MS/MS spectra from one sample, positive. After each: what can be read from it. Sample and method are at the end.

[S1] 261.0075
261.008	100	C10H13O2S3+ precursor
245.985	35
230.961	51	C8H7O2S3+
227.020	63	C10H11O2S2+
211.997	68
202.966	11	C7H7OS3+
200.028	7
199.026	72	C9H11OS2+
185.009	12	C8H9OS2+
184.002	26
174.971	5	C6H7S3+
171.030	18	C8H11S2+
168.978	5	C7H5OS2+
156.007	13
151.022	8	C8H7OS+
140.983	5	C6H5S2+
138.050	12
125.041	6	C7H9S+
124.034	28
110.018	4
91.054	11	C7H7+
81.032	5	C5H5O+
Result: Likely formula C10H12O2S3 ([M+H]+, ion C10H13O2S3+). Class: Organooxygen compounds. Observed at 539 s.
Possible structures for C10H12O2S3 [M+H]+ (probability): CSC1=C(C)C(=O)C(SC)=C(SC)C1=O 30%; CSC1=C(C)C(SC)=C(SC)C(=O)C1=O (in silico) 3%; something else 67%

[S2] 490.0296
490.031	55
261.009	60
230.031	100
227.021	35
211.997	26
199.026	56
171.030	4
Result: Unassigned. Observed at 565 s.

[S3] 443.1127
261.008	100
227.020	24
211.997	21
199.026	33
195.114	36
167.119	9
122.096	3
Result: No confident match or formula. Observed at 578 s.

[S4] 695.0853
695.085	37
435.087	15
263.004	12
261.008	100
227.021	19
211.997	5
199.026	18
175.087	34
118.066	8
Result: Unassigned. Observed at 603 s.

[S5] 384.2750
384.275	14	C21H38NO5+ precursor
366.265	100	C21H36NO4+
348.255	15	C21H34NO3+
277.217	19	C18H29O2+
151.113	3
147.118	7	C11H15+
135.118	12	C10H15+
121.101	17	C9H13+
107.086	6	C8H11+
93.069	7	C7H9+
90.055	28	C3H8NO2+
81.069	9	C6H9+
Result: Likely formula C21H37NO5 ([M+H]+, ion C21H38NO5+). Observed at 624 s.

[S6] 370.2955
370.296	92	C21H40NO4+ precursor
352.286	48	C21H38NO3+
334.276	10	C21H36NO2+
263.239	3
135.117	2
123.117	3
121.102	5	C9H13+
109.102	7	C8H13+
107.086	4
97.101	5	C7H13+
95.085	17	C7H11+
90.055	100	C3H8NO2+
83.085	6	C6H11+
81.069	12	C6H9+
72.043	8	C3H6NO+
67.053	3
Result: The ion is C21H40NO4+. Observed at 636 s.

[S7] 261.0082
261.008	100	C10H13O2S3+ precursor
245.985	34
235.088	32
232.959	6
230.961	52	C8H7O2S3+
227.020	66	C10H11O2S2+
211.997	71
202.967	9
200.029	8
199.025	74	C9H11OS2+
185.009	14
184.002	26
179.017	4
171.031	19
156.007	13
151.022	10
142.052	5
138.050	13
124.034	25
110.019	4
91.054	8
81.033	4
Result: C10H12O2S3, [M+H]+: CSC1=C(C)C(=O)C(SC)=C(SC)C1=O or an isomer (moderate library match). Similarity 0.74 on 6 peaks. Observed at 652 s.

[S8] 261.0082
261.009	100	C10H13O2S3+ precursor
245.985	32
232.958	5
230.962	48	C8H7O2S3+
227.021	64	C10H11O2S2+
217.991	4
211.998	66
202.967	9	C7H7OS3+
200.029	8
199.026	68	C9H11OS2+
185.009	12	C8H9OS2+
184.002	24
179.018	3
171.031	18	C8H11S2+
168.979	4
156.007	10
151.022	7	C8H7OS+
140.984	3	C6H5S2+
138.051	12
124.035	21
91.054	9	C7H7+
81.033	4	C5H5O+
Result: The ion is C10H13O2S3+. Class: Organooxygen compounds. Observed at 653 s.

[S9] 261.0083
261.008	100	C10H13O2S3+ precursor
245.985	32
230.961	46	C8H7O2S3+
228.024	7
227.021	59	C10H11O2S2+
217.990	4
211.997	61
202.967	9	C7H7OS3+
200.029	7
199.026	63	C9H11OS2+
185.010	11	C8H9OS2+
184.002	23
179.017	4	C9H7O2S+
171.031	16	C8H11S2+
168.979	4	C7H5OS2+
157.014	5	C7H9S2+
156.007	11
151.022	7	C8H7OS+
138.050	11
124.034	21
91.054	8	C7H7+
81.033	3	C5H5O+
Result: The ion is C10H13O2S3+. Class: Organooxygen compounds. Observed at 654 s.

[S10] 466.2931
466.294	30	C22H45NO7P+ precursor
448.283	11	C22H43NO6P+
325.275	100	C20H37O3+
294.281	15	C19H36NO+
216.064	7
155.012	3
135.118	4	C10H15+
121.102	3
109.102	4	C8H13+
98.985	7	H4O4P+
95.086	7	C7H11+
83.085	7	C6H11+
Result: LPE 17:1, C22H44NO7P, [M+H]+; lysophosphatidylethanolamine by its class-specific fragments. Observed at 691 s.

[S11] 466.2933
466.293	25	C22H45NO7P+ precursor
448.283	11	C22H43NO6P+
325.275	100	C20H37O3+
294.282	13	C19H36NO+
155.011	4
135.117	4
95.086	9	C7H11+
83.085	7	C6H11+
Result: lysophosphatidylethanolamine; LPE 17:1; C22H44NO7P; [M+H]+. Observed at 692 s.

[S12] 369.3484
369.348	99	C22H45N2O2+ precursor
351.338	100	C22H43N2O+
322.312	47	C21H40NO+
109.102	3
97.101	6	C7H13+
88.075	32	C4H10NO+
83.086	5	C6H11+
70.064	43	C4H8N+
Result: Likely formula C22H44N2O2 ([M+H]+, ion C22H45N2O2+). Observed at 699 s.

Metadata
Species: Burkholderia cenocepacia
Instrument: impact II
Study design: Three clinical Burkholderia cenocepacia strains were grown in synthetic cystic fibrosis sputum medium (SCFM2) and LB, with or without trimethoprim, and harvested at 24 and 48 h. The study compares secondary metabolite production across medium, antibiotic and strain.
Run details: treatment: vehicle (DMSO); strain: J2315; extract: ethyl acetate liquid-liquid; time: 24 h; medium: LB
Dataset: Burkholderia trimethoprim SCFM2vsLB
